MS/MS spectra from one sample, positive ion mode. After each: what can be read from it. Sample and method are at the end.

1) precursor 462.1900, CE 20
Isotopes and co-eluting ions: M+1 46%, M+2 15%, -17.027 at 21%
57.0328;0.029
88.0380;0.034
95.0867;0.031
107.0466;0.026
109.0988;0.032
119.0847;0.045 C9H11+
123.0782;0.030
135.0453;0.034
135.1131;0.034
139.0374;0.096 C7H7O3+
153.0531;0.043 C8H9O3+
169.1002;0.026
191.1012;0.026
209.1143;1.000 C12H17O3+
210.1173;0.124
230.0886;0.039
251.1249;0.723 C14H19O4+
252.1264;0.306
253.1293;0.047
268.2580;0.028
269.1335;0.070
311.1761;0.029
Annotation: C20H32NO11+; most likely C20H28O11 as [M+NH4]+. No structure assigned. Confidence 0.95. RT 10.6 min.

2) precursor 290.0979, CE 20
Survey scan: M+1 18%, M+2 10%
43.0175;0.090 C2H3O+
55.0520;0.047 C4H7+
71.0465;0.085
77.0377;0.102 C6H5+
84.0420;0.047
105.0315;0.046 C7H5O+
115.0522;0.687 C9H7+
116.0566;0.044
117.0565;0.042
128.0590;0.063
137.0553;0.049
143.0473;0.093 C10H7O+
144.0511;0.044
145.1095;0.050
171.0424;0.219 C11H7O2+
172.0448;0.051
173.0579;0.129 C11H9O2+
191.1014;0.050
201.0514;1.000 C12H9O3+
202.0563;0.114
211.1442;0.052
215.0682;0.046 C13H11O3+
Annotation: Composition C15H16NO5+; not identified further. Likely class: Carboxylic acids and derivatives. Confidence 0.97. RT 9.7 min.

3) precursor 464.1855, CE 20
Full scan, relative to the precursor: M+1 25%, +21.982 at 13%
84.0770;0.044
115.0522;0.109 C9H7+
116.0583;0.064
129.0676;0.047 C10H9+
137.0576;0.194 C8H9O2+
143.0482;0.061 C10H7O+
159.1143;0.088 C12H15+
160.0500;0.113
161.0564;0.076
171.1136;0.072
175.0728;0.064 C11H11O2+
184.0749;0.051 C12H10NO+
203.0671;0.522 C12H11O3+
204.0686;0.123
227.1023;0.045
253.1909;0.053 C19H25+
286.1397;0.072
287.1183;0.044
287.1406;0.054 C21H19O+
288.1544;1.000
289.1580;0.325
447.2307;0.048
Annotation: Composition C23H30NO9+; not identified further. Likely class: Organooxygen compounds. Confidence 0.98. RT 9.5 min.

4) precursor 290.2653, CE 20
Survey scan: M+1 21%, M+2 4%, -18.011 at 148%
41.0378;0.521 C3H5+
43.0536;0.779 C3H7+
44.0120;0.193 CH2NO+
44.0483;0.434 C2H6N+
45.0342;0.193 C2H5O+
46.0643;0.188 C2H8N+
56.0491;0.713 C3H6N+
57.0531;0.160
57.0700;0.135 C4H9+
58.0648;0.471 C3H8N+
59.0675;0.164
70.0640;0.205 C4H8N+
88.0734;0.217 C4H10NO+
107.0825;0.152
113.0393;0.164
145.0998;0.160
154.0739;0.152
165.1244;0.160
175.1105;0.184
242.2451;1.000 C15H32NO+
243.2462;0.168
290.2658;0.578 C16H36NO3+ (precursor)
Annotation: Composition C16H36NO3+; not identified further. Likely class: Organonitrogen compounds. Confidence 1.00. RT 10.4 min.
Chance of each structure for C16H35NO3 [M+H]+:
  N,N-bis(2-hydroxyethyl)dodecan-1-amine oxide, CCCCCCCCCCCC[N+]([O-])(CCO)CCO (51%)
  other (49%)

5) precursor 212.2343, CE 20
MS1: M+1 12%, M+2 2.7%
41.0389;0.236 C3H5+
43.0545;0.185 C3H7+
44.0491;1.000 C2H6N+
50.9505;0.046
55.0531;0.323 C4H7+
56.0582;0.210
57.0694;0.492 C4H9+
58.0641;0.615 C3H8N+
69.0689;0.364 C5H9+
70.9072;0.046
71.0831;0.169
95.0836;0.195 C7H11+
125.9458;0.046
149.1304;0.277
151.1101;0.215
156.9792;0.046
162.0769;0.046
204.9262;0.046
212.2378;0.210 C14H30N+ (precursor)
Annotation: Composition C14H30N+; not identified further. Confidence 0.97. RT 10.2 min.

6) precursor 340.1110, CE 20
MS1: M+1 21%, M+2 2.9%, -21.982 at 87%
49.9080;0.075
71.0476;0.250 C4H7O+
95.0469;0.525
110.0574;0.383 C4H9NNaO+
115.0510;0.367
120.0474;0.467
129.0676;0.975
145.0622;0.400
161.1299;0.333
165.9552;0.392
181.1229;0.375 C11H17O2+
192.1805;0.408
225.0746;0.483
231.0287;0.417 C12H7O5+
241.1547;0.333
262.2487;0.275
267.1705;0.258
274.0164;0.400
278.1691;0.308
306.2093;0.325
311.2683;0.342
340.1106;1.000 C17H19NNaO5+ (precursor)
Annotation: Composition C17H19NNaO5+; not identified further. This ion alone may not settle the call. Confidence 0.90. RT 10.3 min.

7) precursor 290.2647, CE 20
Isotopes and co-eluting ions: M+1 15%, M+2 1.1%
41.0379;0.246 C3H5+
42.0411;0.121
43.0533;0.188 C3H7+
44.0496;0.123 C2H6N+
45.0336;0.091 C2H5O+
56.0483;0.407 C3H6N+
57.0691;0.397 C4H9+
58.0639;0.147 C3H8N+
58.0734;0.074
60.0429;0.081 C2H6NO+
60.0516;0.046
71.0840;0.062 C5H11+
74.0594;0.071 C3H8NO+
75.0614;0.046
115.0522;0.074
118.0824;0.070
122.0789;0.114 C4H12NO3+
201.0525;0.080
242.2442;0.600 C15H32NO+
243.2491;0.059
246.2384;0.046
290.2645;1.000 C16H36NO3+ (precursor)
Annotation: Composition C16H36NO3+; not identified further. Likely class: Organonitrogen compounds. Confidence 1.00. RT 10.2 min.
Chance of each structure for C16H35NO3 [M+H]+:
  N,N-bis(2-hydroxyethyl)dodecan-1-amine oxide, CCCCCCCCCCCC[N+]([O-])(CCO)CCO (51%)
  other (49%)

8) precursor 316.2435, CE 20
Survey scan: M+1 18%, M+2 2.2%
43.0541;0.040 C3H7+
44.0490;0.054 C2H6N+
55.0531;0.031
57.0320;0.095 C3H5O+
57.0693;0.106 C4H9+
60.0801;0.773 C3H10N+
61.0249;0.032
61.0831;0.040
71.0838;0.129 C5H11+
85.0271;0.821 C4H5O2+
85.1000;0.069 C6H13+
103.0753;0.027
127.1465;0.053 C9H19+
144.0996;0.055 C7H14NO2+
155.1411;0.109 C10H19O+
173.1504;0.054
198.0884;0.029
200.0659;0.028
225.0787;0.028
257.1711;0.462 C14H25O4+
258.1741;0.078
316.2434;1.000 C17H34NO4+ (precursor)
Annotation: Composition C17H34NO4+; not identified further. Confidence 0.99. RT 9.5 min.

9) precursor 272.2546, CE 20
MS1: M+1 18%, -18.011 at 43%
41.0380;0.148 C3H5+
42.0419;0.017
43.0537;0.268 C3H7+
44.0492;0.058 C2H6N+
45.0324;0.021
56.0480;0.022
57.0695;0.193 C4H9+
58.0645;0.135 C3H8N+
70.0648;0.029
71.0839;0.031
86.0576;0.024
88.0751;0.022
91.0523;0.012
100.0734;0.051 C5H10NO+
104.0686;0.027
147.1129;0.015
163.1471;0.014
228.2282;0.017
254.2440;1.000 C16H32NO+
254.2655;0.023
255.2476;0.169
272.2556;0.244 C16H34NO2+ (precursor)
Annotation: Best ion formula, uncertain: C16H34NO2+. Confidence 0.53. RT 10.3 min.

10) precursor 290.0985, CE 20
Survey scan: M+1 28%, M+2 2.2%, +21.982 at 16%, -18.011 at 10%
43.0175;0.027
57.0325;0.031
57.0692;0.027
68.9161;0.039
115.0526;0.680 C9H7+
116.0546;0.076
127.0505;0.076
143.0479;0.220 C10H7O+
144.0794;0.024
145.0640;0.046 C10H9O+
157.1012;0.027
159.0550;0.024
168.0255;0.024
171.0431;0.095 C11H7O2+
173.0578;0.046 C11H9O2+
196.1401;0.027
199.1428;0.024
201.0525;1.000 C12H9O3+
202.0539;0.112
213.1612;0.025
247.1645;0.028
255.2058;0.024
Annotation: Composition C15H16NO5+; not identified further. Likely class: Carboxylic acids and derivatives. Confidence 0.97. RT 9.8 min.

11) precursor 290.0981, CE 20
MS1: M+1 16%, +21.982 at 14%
103.0534;0.013
115.0526;0.478 C9H7+
116.0551;0.029
117.0685;0.014
135.0425;0.031
143.0470;0.133 C10H7O+
159.0412;0.049
171.0417;0.117 C11H7O2+
172.0488;0.014
173.0580;0.034
201.0516;1.000 C12H9O3+
202.0555;0.086
Annotation: Composition C15H16NO5+; not identified further. Confidence 0.97. RT 9.8 min.

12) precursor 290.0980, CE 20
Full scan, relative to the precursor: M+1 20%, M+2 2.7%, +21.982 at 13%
43.0535;0.018
55.0173;0.012
69.0313;0.010
115.0526;0.776 C9H7+
116.0560;0.085
116.0760;0.011
127.0514;0.024
135.0410;0.027
143.0468;0.134 C10H7O+
144.0518;0.018
159.0403;0.020
171.0412;0.151 C11H7O2+
172.0493;0.010
173.0567;0.042
201.0519;1.000 C12H9O3+
202.0546;0.126
Annotation: Composition C15H16NO5+; not identified further. Likely class: Carboxylic acids and derivatives. Confidence 0.97. RT 9.8 min.

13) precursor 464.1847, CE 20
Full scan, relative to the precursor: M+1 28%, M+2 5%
45.0353;0.037
50.0137;0.035
57.0321;0.033
86.0991;0.043
112.0766;0.036
137.0583;0.083 C8H9O2+
143.0516;0.038
171.0429;0.111 C11H7O2+
175.0731;0.064 C11H11O2+
188.0462;0.078
203.0675;0.699 C12H11O3+
204.0693;0.060
213.1611;0.055 C16H21+
271.1549;0.034
271.2007;0.073
288.1558;1.000 C17H22NO3+
289.1034;0.037
289.1588;0.085
289.2029;0.034
290.1745;0.052 C17H24NO3+
447.2322;0.064
464.1828;0.041
Annotation: C23H30NO9+; most likely C23H29NO9 as [M+H]+. No structure assigned. Confidence 0.94. RT 9.5 min.
Chance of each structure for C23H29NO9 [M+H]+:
  COc1cc(C=CC=CC(=O)N2CCCCC2)ccc1OC1OC(C(=O)O)C(O)C(O)C1O (in silico) (21%)
  COc1ccc(C=CC=CC(=O)N2CCCCC2)cc1OC1OC(C(=O)O)C(O)C(O)C1O (in silico) (3%)
  other (76%)

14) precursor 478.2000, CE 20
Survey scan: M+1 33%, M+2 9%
41.0386;0.062 C3H5+
86.0955;0.067 C5H12N+
112.0729;0.091
122.0969;0.038
123.0425;0.159 C7H7O2+
140.1048;0.040 C8H14NO+
143.0305;0.038
150.0624;0.050
164.1048;0.096 C10H14NO+
169.0627;0.048 C12H9O+
171.0765;0.085
189.0883;0.107 C12H13O2+
226.0276;0.038
301.1605;0.038
301.2499;0.041
302.1378;0.084 C17H20NO4+
302.1709;1.000
303.1738;0.228
304.1741;0.030
339.2913;0.035
374.2660;0.031
478.2021;0.056 C24H32NO9+ (precursor)
Annotation: Composition C24H32NO9+; not identified further. Confidence 0.94. RT 9.5 min.

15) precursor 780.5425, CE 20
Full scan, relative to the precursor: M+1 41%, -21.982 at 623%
107.0840;0.244
137.1285;0.151
146.9802;0.428 C2H5NaO4P+
184.0703;0.889
236.1651;0.133
252.1339;0.103
263.2346;0.148
308.0445;0.225
309.2562;0.118
390.1914;0.111
437.0718;0.140
465.2282;0.114
547.0464;0.114
565.0259;0.173
575.4918;0.487
597.4797;0.210
599.4960;0.107
682.5615;0.118
721.4580;0.151
722.4719;0.162 C38H70NNaO8P+
747.3777;0.140
780.5411;1.000 C42H80NNaO8P+ (precursor)
Annotation: Composition C42H80NNaO8P+; not identified further. Likely class: Glycerophospholipids. This ion alone may not settle the call. Confidence 0.96. RT 10.6 min.

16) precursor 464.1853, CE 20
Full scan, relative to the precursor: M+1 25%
61.0406;0.056
85.0260;0.042
115.0505;0.050
127.0490;0.042
136.0465;0.068
137.0598;0.067 C8H9O2+
143.0472;0.046 C10H7O+
157.0975;0.064
160.0718;0.050
160.1194;0.049
173.1304;0.045 C13H17+
175.0730;0.092 C11H11O2+
203.0674;0.622 C12H11O3+
204.0718;0.157
227.0658;0.052
253.1918;0.183 C19H25+
287.1418;0.098 C21H19O+
288.1555;1.000
289.1615;0.188
447.2314;0.100
448.2315;0.071
464.1844;0.081 C23H30NO9+ (precursor)
Annotation: Composition C23H30NO9+; not identified further. Likely class: Organooxygen compounds. Confidence 0.98. RT 9.5 min.

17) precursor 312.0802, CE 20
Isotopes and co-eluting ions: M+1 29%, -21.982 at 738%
57.0697;0.558 C4H9+
58.0644;0.274 C3H8N+
70.0647;1.000 C4H8N+
82.0712;0.600
110.0592;0.337 C6H8NO+
112.0237;0.495 CH6NO5+
115.0518;0.505
132.0021;0.600
141.0154;0.284 C4H6NaO4+
143.0815;0.484
154.0628;0.568
164.0359;0.263
175.1115;0.316 C12H15O+
179.0834;0.463
189.1249;0.400
215.0788;0.368
215.1781;0.421
225.1473;0.263
233.1126;0.368
266.1545;0.337
275.2561;0.368
312.0784;0.484
Annotation: C15H15NNaO5+; most likely C15H15NO5 as [M+Na]+. No structure assigned. Likely class: Carboxylic acids and derivatives. This ion alone may not settle the call. Confidence 0.91. RT 9.8 min.

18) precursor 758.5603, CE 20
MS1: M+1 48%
60.0807;0.017
124.9981;0.065 C2H6O4P+
184.0707;1.000 C5H15NO4P+
184.1089;0.018
186.0762;0.019
186.1315;0.012
205.1175;0.021
257.0763;0.040 C8H18O7P+
328.2405;0.020
395.1735;0.016
442.9841;0.025
481.1070;0.027
503.2132;0.018
549.2543;0.012
553.1293;0.017
567.2203;0.011
570.1889;0.030
758.5620;0.193 C42H81NO8P+ (precursor)
Annotation: PC 34:2, C42H80NO8P, [M+H]+; phosphatidylcholine by its class-specific fragments. RT 9.6 min.

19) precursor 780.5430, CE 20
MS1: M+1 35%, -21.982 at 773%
146.9796;0.297 C2H5NaO4P+
184.0696;0.308
197.1292;0.082
215.0699;0.082 C13H11O3+
242.0763;0.082
257.1948;0.134
270.1749;0.082
316.1378;0.077
320.1863;0.073
355.2593;0.063
385.2481;0.079
390.2258;0.077
395.1588;0.068
502.3239;0.075
558.2682;0.109
575.4992;0.152
608.0079;0.188
682.2773;0.063
721.4720;0.195 C39H71NaO8P+
723.4888;0.070 C39H73NaO8P+
733.8618;0.073
780.5410;1.000 C42H80NNaO8P+ (precursor)
Annotation: Composition C42H80NNaO8P+; not identified further. This ion alone may not settle the call. Confidence 0.97. RT 10.5 min.

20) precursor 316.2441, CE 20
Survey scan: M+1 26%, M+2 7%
41.0385;0.244 C3H5+
43.0200;0.100
43.0540;0.167 C3H7+
45.0332;0.084 C2H5O+
57.0328;0.119 C3H5O+
57.0694;0.207 C4H9+
60.0800;0.990 C3H10N+
61.0843;0.162
81.0700;0.142 C6H9+
85.0274;1.000 C4H5O2+
86.0309;0.130
117.0696;0.073 C9H9+
122.0205;0.114
123.0396;0.073
123.1165;0.113 C9H15+
132.0938;0.088
149.1300;0.120 C11H17+
173.1514;0.087 C10H21O2+
186.1301;0.078
239.1742;0.082
257.1716;0.326 C14H25O4+
316.2437;0.922 C17H34NO4+ (precursor)
Annotation: Composition C17H34NO4+; not identified further. Likely class: Fatty Acyls. Confidence 0.91. RT 9.7 min.

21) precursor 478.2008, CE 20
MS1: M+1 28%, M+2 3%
69.0675;0.035
87.1068;0.023
123.0432;0.028
129.0634;0.024
131.0476;0.054 C9H7O+
138.0871;0.023
141.0677;0.024
143.0833;0.042 C11H11+
149.0582;0.031
151.1345;0.024
159.0398;0.028
166.1222;0.024
171.0798;0.055 C12H11O+
175.0742;0.026
181.0619;0.026
217.0824;0.024
301.1591;0.042 C22H21O+
302.1709;1.000
303.1425;0.025
303.1752;0.113
304.1758;0.032
478.1971;0.054
Annotation: Composition C24H32NO9+; not identified further. Confidence 0.94. RT 9.5 min.

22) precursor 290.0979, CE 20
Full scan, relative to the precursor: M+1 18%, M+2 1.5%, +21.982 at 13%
41.0379;0.037
43.0167;0.040 C2H3O+
43.0515;0.016
51.0247;0.013
53.0384;0.027
55.0169;0.032
55.0539;0.021
57.0331;0.015
57.0701;0.015
115.0527;0.630 C9H7+
116.0558;0.036
135.0438;0.026
143.0472;0.156 C10H7O+
144.0521;0.018
171.0429;0.089 C11H7O2+
173.0577;0.049 C11H9O2+
173.0727;0.016
199.1465;0.013
201.0522;1.000 C12H9O3+
202.0560;0.135
203.0572;0.020
254.1977;0.015
Annotation: Composition C15H16NO5+; not identified further. Confidence 0.97. RT 9.8 min.

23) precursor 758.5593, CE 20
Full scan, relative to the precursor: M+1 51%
55.0533;0.015
57.0690;0.015
86.0961;0.039
124.9979;0.084 C2H6O4P+
180.1004;0.011
184.0706;1.000 C5H15NO4P+
185.0734;0.084
232.9846;0.015
251.1119;0.012
290.2665;0.012
319.1854;0.015
330.1740;0.010
388.1039;0.012
510.0617;0.015
758.5595;0.365 C42H81NO8P+ (precursor)
Annotation: [M+H]+ of PC 34:2, C42H80NO8P. Confidence 0.98. RT 10.3 min.

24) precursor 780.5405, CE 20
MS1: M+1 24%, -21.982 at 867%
119.0867;0.152 C9H11+
151.1410;0.109
184.0703;0.783
199.0186;0.124
264.2604;0.118
301.2487;0.106
316.1995;0.087
337.2508;0.090
350.1758;0.090
365.1924;0.096
427.9843;0.096
441.2246;0.149
486.2299;0.143
566.2509;0.090
575.4934;0.106
585.6379;0.149
597.4909;0.118
598.4771;0.112
707.1028;0.137
726.5032;0.202
778.4481;0.099
780.5399;1.000 C42H80NNaO8P+ (precursor)
Annotation: Composition C42H80NNaO8P+; not identified further. Likely class: Glycerophospholipids. This ion alone may not settle the call. Confidence 0.98. RT 10.5 min.

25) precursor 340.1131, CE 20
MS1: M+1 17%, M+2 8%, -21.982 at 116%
43.0176;0.587 C2H3O+
45.0324;0.641 C2H5O+
57.0690;0.457 C4H9+
67.0521;1.000
72.0791;0.696 C4H10N+
85.0274;0.424
105.0686;0.359
115.0527;0.446
119.0830;0.239
180.1008;0.391 C10H14NO2+
181.0820;0.457 C8H14NaO3+
191.1025;0.424
195.1351;0.272
223.1329;0.424
243.1708;0.457
247.1276;0.293
249.1126;0.261 C14H17O4+
262.1079;0.500 C14H16NO4+
270.1571;0.359
291.0984;0.522
296.1210;0.783 C16H19NNaO3+
340.1170;0.848 C17H19NNaO5+ (precursor)
Annotation: Composition C17H19NNaO5+; not identified further. This ion alone may not settle the call. Confidence 0.94. RT 10.3 min.

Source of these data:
Organism or sample type: Homo sapiens
Mass spectrometer: Bruker TIMS tof MS
Material: urine
Extract: FASP filtrate
This injection: chromatography: Reversed phase; Bruker Intensity Solo 1.8 C18-2 (2.1 × 100 mm 1.8 μm 90 Å); sample source: Urine
Data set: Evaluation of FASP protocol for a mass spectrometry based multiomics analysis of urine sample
